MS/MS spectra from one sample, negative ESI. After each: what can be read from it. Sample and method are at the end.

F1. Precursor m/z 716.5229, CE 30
140.0117 0.049 <C2H7NO4P->
196.0380 0.035
241.2171 0.229 <C15H29O2->
255.2328 0.444 <C16H31O2->
267.2327 0.085 <C17H31O2->
281.2485 1.000 <C18H33O2->
282.2522 0.063
295.2641 0.178 <C19H35O2->
452.2766 0.033
716.5243 0.119 <C39H75NO8P- precursor>
Annotation: Level 3: PE 34:1 | C39H76NO8P | [M-H]-. RT = 13.8 min

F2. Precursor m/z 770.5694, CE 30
168.0434 0.044 <C4H11NO4P->
267.2335 0.146 <C17H31O2->
279.2336 0.063 <C18H31O2->
281.2485 1.000 <C18H33O2->
282.2517 0.074
283.2647 0.091 <C18H35O2->
295.2648 0.156 <C19H35O2->
506.3280 0.024
770.5740 0.113 <C43H81NO8P- precursor>
Annotation: Likely formula C43H82NO8P ([M-H]-, ion C43H81NO8P-). (p = 0.99). RT = 13.8 min

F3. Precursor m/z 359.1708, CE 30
59.0138 1.000 <C2H3O2->
70.0817 0.110
87.0090 0.112 <C3H3O3->
87.0453 0.152 <C4H7O2->
113.0618 0.138
126.9572 0.101
187.0746 0.110
Annotation: Ion formula C17H27O8-; adduct and structure open. (p = 0.99). RT = 13.8 min

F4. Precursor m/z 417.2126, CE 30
59.0138 1.000 <C2H3O2->
87.0085 0.159 <C3H3O3->
97.0662 0.112 <C6H9O->
113.0600 0.149 <C6H9O2->
143.0716 0.144 <C7H11O3->
Annotation: Ion formula C20H33O9-; adduct and structure open. (p = 0.97). RT = 13.8 min

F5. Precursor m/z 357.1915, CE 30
59.0138 1.000 <C2H3O2->
87.0087 0.364 <C3H3O3->
143.0717 0.284 <C7H11O3->
357.1896 0.222 <C18H29O7- precursor>
Annotation: Ion formula C18H29O7-; adduct and structure open. (p = 0.98). RT = 13.8 min

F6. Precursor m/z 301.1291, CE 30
59.0139 1.000 <C2H3O2->
87.0082 0.291 <C3H3O3->
87.0450 0.397 <C4H7O2->
114.0530 0.244
126.0717 0.256
228.2215 0.266
283.1922 0.288
301.1290 0.445 <C14H21O7- precursor>
Annotation: Ion formula C14H21O7-; adduct and structure open. (p = 0.98). RT = 13.8 min

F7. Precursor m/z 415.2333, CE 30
57.0345 0.133 <C3H5O->
59.0138 1.000 <C2H3O2->
87.0089 0.324 <C3H3O3->
124.0982 0.147
143.0710 0.204 <C7H11O3->
178.9594 0.135
372.3565 0.152
Annotation: Ion formula C21H35O8-; adduct and structure open. (p = 0.98). RT = 13.8 min

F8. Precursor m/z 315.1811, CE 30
59.0138 1.000 <C2H3O2->
87.0090 0.356 <C3H3O3->
224.0903 0.153
315.1826 0.389 <C16H27O6- precursor>
Annotation: Ion formula C16H27O6-; adduct and structure open. (p = 0.90). RT = 13.8 min

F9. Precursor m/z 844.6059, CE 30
168.0430 0.093 <C4H11NO4P->
267.2330 0.779 <C17H31O2->
279.2329 0.948 <C18H31O2->
280.2375 0.047
281.2484 0.519 <C18H33O2->
283.2644 0.778 <C18H35O2->
295.2641 1.000 <C19H35O2->
296.2679 0.046
770.5707 0.658 <C43H81NO8P- (loss of C3H6O2)>
771.5729 0.070
Annotation: [M+CH3COO]- of PC 36:2, C44H84NO8P (rule-based lipid annotation). RT = 13.8 min

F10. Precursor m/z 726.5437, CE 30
279.1931 0.030
279.2330 1.000 <C18H31O2->
280.2370 0.049
446.3060 0.028
464.3128 0.083
726.5420 0.117 <C41H77NO7P- precursor>
Annotation: Likely formula C41H78NO7P ([M-H]-, ion C41H77NO7P-). (p = 1.00). RT = 13.8 min

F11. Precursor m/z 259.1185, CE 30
55.0131 0.142
57.0347 0.247 <C3H5O->
59.0139 0.587 <C2H3O2->
87.0086 0.910 <C3H3O3->
99.0450 0.188 <C5H7O2->
259.1191 1.000 <C12H19O6- precursor>
Annotation: Ion formula C12H19O6-; adduct and structure open. (p = 0.99). RT = 13.8 min

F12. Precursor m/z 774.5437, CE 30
156.1754 0.103 <C10H22N->
201.0653 0.117
257.2271 0.203 <C19H29->
281.2491 0.330 <C18H33O2->
282.2531 0.116
301.2174 1.000 <C20H29O2->
490.3315 0.225 <C25H49NO6P->
493.6876 0.126
590.3912 0.119
Annotation: Likely formula C45H78NO7P ([M-H]-, ion C45H77NO7P-). (p = 0.94). RT = 13.8 min

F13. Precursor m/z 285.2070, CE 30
59.0139 0.603 <C2H3O2->
87.0090 0.331 <C3H3O3->
134.9518 0.177
169.0864 0.213 <C9H13O3->
267.1978 0.384
285.2078 1.000 <C16H29O4- precursor>
Annotation: Ion formula C16H29O4-; adduct and structure open. (p = 0.99). RT = 13.8 min

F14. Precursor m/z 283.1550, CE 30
57.0343 0.633 <C3H5O->
59.0140 0.627 <C2H3O2->
83.0500 0.739 <C5H7O->
220.1222 0.522
272.1770 0.604
283.1566 1.000 <C15H23O5- precursor>
Annotation: Ion formula C15H23O5-; adduct and structure open. (p = 0.96). RT = 13.8 min

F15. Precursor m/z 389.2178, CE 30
57.0346 0.058 <C3H5O->
59.0138 1.000 <C2H3O2->
87.0086 0.058 <C3H3O3->
259.1189 0.060 <C12H19O6->
Annotation: Ion formula C19H33O8-; adduct and structure open. (p = 1.00). RT = 13.8 min

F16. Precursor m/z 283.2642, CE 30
57.0345 0.006 <C3H5O->
83.0499 0.008 <C5H7O->
99.0448 0.006 <C5H7O2->
239.2012 0.006 <C15H27O2- (loss of C3H8)>
283.2641 1.000 <C18H35O2- precursor>
Annotation: Ion formula C18H35O2-; adduct and structure open. Possibly formed in the source. (p = 1.00). RT = 13.8 min

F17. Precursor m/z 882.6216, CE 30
168.0433 0.025
295.2639 0.299 <C19H35O2->
296.2694 0.023
305.2486 1.000 <C20H33O2->
306.2523 0.064
520.3411 0.052 <C26H51NO7P->
808.5850 0.218 <C46H83NO8P- (loss of C3H6O2)>
809.5926 0.029
Annotation: Level 3: PC 19:1_20:3 | C47H86NO8P | [M+CH3COO]-. RT = 13.9 min

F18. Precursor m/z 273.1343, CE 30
59.0139 0.834 <C2H3O2->
86.9859 0.258
87.0087 0.574 <C3H3O3->
97.0489 0.204
113.0610 0.267 <C6H9O2->
213.0760 1.000 <C10H13O5- (loss of C3H8O)>
269.2706 0.223
273.1346 0.987 <C13H21O6- precursor>
Annotation: Ion formula C13H21O6-; adduct and structure open. (p = 1.00). RT = 13.9 min

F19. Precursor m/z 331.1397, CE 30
57.0351 0.082 <C3H5O->
59.0138 1.000 <C2H3O2->
87.0091 0.097 <C3H3O3->
111.0335 0.070
204.1771 0.071
263.7101 0.079
271.1201 0.147
Annotation: Ion formula C15H23O8-; adduct and structure open. (p = 0.99). RT = 13.9 min

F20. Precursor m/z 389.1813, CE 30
59.0138 1.000 <C2H3O2->
77.0232 0.042
87.0087 0.062 <C3H3O3->
282.9984 0.044
308.3523 0.045
Annotation: Ion formula C18H29O9-; adduct and structure open. (p = 0.95). RT = 13.9 min

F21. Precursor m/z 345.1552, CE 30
57.0347 0.192 <C3H5O->
59.0138 1.000 <C2H3O2->
68.9113 0.123
87.0087 0.329 <C3H3O3->
113.0608 0.200 <C6H9O2->
135.0397 0.152
255.8250 0.142
Annotation: Ion formula C16H25O8-; adduct and structure open. (p = 0.97). RT = 13.9 min

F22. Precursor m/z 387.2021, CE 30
59.0138 1.000 <C2H3O2->
87.0091 0.283 <C3H3O3->
99.0451 0.257 <C5H7O2->
143.0708 0.197 <C7H11O3->
356.1483 0.190
387.2029 0.466 <C19H31O8- precursor>
Annotation: Ion formula C19H31O8-; adduct and structure open. (p = 0.99). RT = 13.9 min

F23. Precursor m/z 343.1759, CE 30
59.0137 1.000 <C2H3O2->
67.0794 0.188
113.0615 0.219 <C6H9O2->
180.1755 0.183
Annotation: Ion formula C17H27O7-; adduct and structure open. (p = 0.99). RT = 13.9 min

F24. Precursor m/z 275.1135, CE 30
59.0138 1.000 <C2H3O2->
104.9370 0.416
143.0714 0.754 <C7H11O3->
Annotation: Ion formula C12H19O7-; adduct and structure open. (p = 0.92). RT = 13.9 min

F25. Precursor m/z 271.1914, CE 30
59.0138 0.609 <C2H3O2->
87.0091 0.663 <C3H3O3->
271.1922 1.000 <C15H27O4- precursor>
Annotation: Ion formula C15H27O4-; adduct and structure open. (p = 0.99). RT = 13.9 min

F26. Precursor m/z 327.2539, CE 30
59.0139 0.534 <C2H3O2->
309.2446 0.170
327.2554 1.000 <C19H35O4- precursor>
Annotation: Ion formula C19H35O4-; adduct and structure open. (p = 0.97). RT = 13.9 min

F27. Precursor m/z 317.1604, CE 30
57.0346 0.446 <C3H5O->
59.0137 1.000 <C2H3O2->
87.0089 0.480 <C3H3O3->
97.0661 0.212 <C6H9O->
99.0452 0.660 <C5H7O2->
113.0608 0.349 <C6H9O2->
143.0708 0.261 <C7H11O3->
257.1403 0.310 <C13H21O5- (loss of C2H4O2)>
265.2432 0.200
317.1602 0.385 <C15H25O7- precursor>
Annotation: Ion formula C15H25O7-; adduct and structure open. (p = 0.92). RT = 13.9 min

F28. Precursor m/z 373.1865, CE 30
57.0346 0.236 <C3H5O->
59.0138 1.000 <C2H3O2->
87.0084 0.198 <C3H3O3->
113.0608 0.192 <C6H9O2->
121.9428 0.156
313.1667 0.214
Annotation: Ion formula C18H29O8-; adduct and structure open. (p = 0.98). RT = 13.9 min

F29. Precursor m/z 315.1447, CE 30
57.0345 0.163 <C3H5O->
59.0138 1.000 <C2H3O2->
73.0294 0.134 <C3H5O2->
78.0545 0.125
87.0090 0.152 <C3H3O3->
290.1201 0.111
315.1446 0.298 <C15H23O7- precursor>
Annotation: Ion formula probably C15H23O7-. (p = 0.79). RT = 13.9 min

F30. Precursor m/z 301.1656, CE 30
59.0138 0.723 <C2H3O2->
73.9360 0.160
87.0089 0.271 <C3H3O3->
87.0449 0.252 <C4H7O2->
97.9447 0.181
99.0453 0.166 <C5H7O2->
301.1667 1.000 <C15H25O6- precursor>
Annotation: Ion formula C15H25O6-; adduct and structure open. (p = 0.99). RT = 13.9 min

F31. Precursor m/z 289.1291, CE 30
55.9752 0.086
57.0347 0.103 <C3H5O->
59.0138 1.000 <C2H3O2->
60.0172 0.101
97.0661 0.114 <C6H9O->
113.0612 0.135 <C6H9O2->
142.0648 0.077
228.9750 0.107
289.1285 0.119 <C13H21O7- precursor>
Annotation: Ion formula probably C13H21O7-. (p = 0.80). RT = 13.9 min

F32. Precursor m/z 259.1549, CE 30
59.0136 0.697 <C2H3O2->
73.0294 0.180 <C3H5O2->
87.0085 1.000 <C3H3O3->
99.0456 0.315 <C5H7O2->
134.9482 0.144
143.0714 0.242 <C7H11O3->
259.1560 0.685 <C13H23O5- precursor>
Annotation: Ion formula C13H23O5-; adduct and structure open. (p = 1.00). RT = 13.9 min

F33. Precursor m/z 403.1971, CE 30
57.0345 0.169 <C3H5O->
59.0137 1.000 <C2H3O2->
87.0085 0.200 <C3H3O3->
97.0653 0.183 <C6H9O->
102.1271 0.140
113.0604 0.192 <C6H9O2->
Annotation: Ion formula C19H31O9-; adduct and structure open. (p = 0.99). RT = 13.9 min

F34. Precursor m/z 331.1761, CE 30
59.0139 1.000 <C2H3O2->
87.0088 0.158 <C3H3O3->
108.0741 0.079
224.9187 0.083
271.1189 0.199 <C13H19O6- (loss of C3H8O)>
331.1773 0.150 <C16H27O7- precursor>
Annotation: Ion formula C16H27O7-; adduct and structure open. (p = 0.98). RT = 13.9 min

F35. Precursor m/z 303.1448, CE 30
59.0139 1.000 <C2H3O2->
87.0087 0.265 <C3H3O3->
99.0452 0.218 <C5H7O2->
280.7091 0.167
Annotation: Ion formula C14H23O7-; adduct and structure open. (p = 0.98). RT = 13.9 min

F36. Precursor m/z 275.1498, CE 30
59.0139 1.000 <C2H3O2->
99.0451 0.439 <C5H7O2->
143.0705 0.383 <C7H11O3->
275.1512 0.991 <C13H23O6- precursor>
Annotation: Ion formula C13H23O6-; adduct and structure open. (p = 0.99). RT = 13.9 min

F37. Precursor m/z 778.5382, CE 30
257.2263 0.234
258.2307 0.219
259.2350 0.147
297.2805 0.610 <C19H37O2->
298.2828 0.783
299.2869 0.383
301.2166 0.779 <C20H29O2->
302.2218 1.000
303.2245 0.446
305.2499 0.424
Annotation: Lipid: PE 19:0_20:5 (C44H78NO8P, [M-H]-). RT = 13.9 min

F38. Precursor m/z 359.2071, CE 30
57.0345 0.141 <C3H5O->
59.0138 1.000 <C2H3O2->
87.0089 0.110 <C3H3O3->
99.0448 0.139 <C5H7O2->
111.0786 0.101
113.0607 0.134 <C6H9O2->
139.9568 0.096
179.1262 0.101
Annotation: Ion formula C18H31O7-; adduct and structure open. (p = 0.98). RT = 13.9 min

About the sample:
Source: Caenorhabditis elegans
Instrument: Thermo Orbitrap ID-X Tribrid
Study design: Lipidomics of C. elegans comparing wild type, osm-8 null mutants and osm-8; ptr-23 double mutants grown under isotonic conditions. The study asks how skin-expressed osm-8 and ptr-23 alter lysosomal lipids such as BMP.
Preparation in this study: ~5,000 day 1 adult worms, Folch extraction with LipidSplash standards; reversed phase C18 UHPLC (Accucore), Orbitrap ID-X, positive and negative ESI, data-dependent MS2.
Sample metadata: method: negative mode lipidomics, C18; medium: NGM plates with OP50, 51 mM NaCl; genotype: wild type; time: day 1 adult; material: whole worms (day 1 adults)
Study: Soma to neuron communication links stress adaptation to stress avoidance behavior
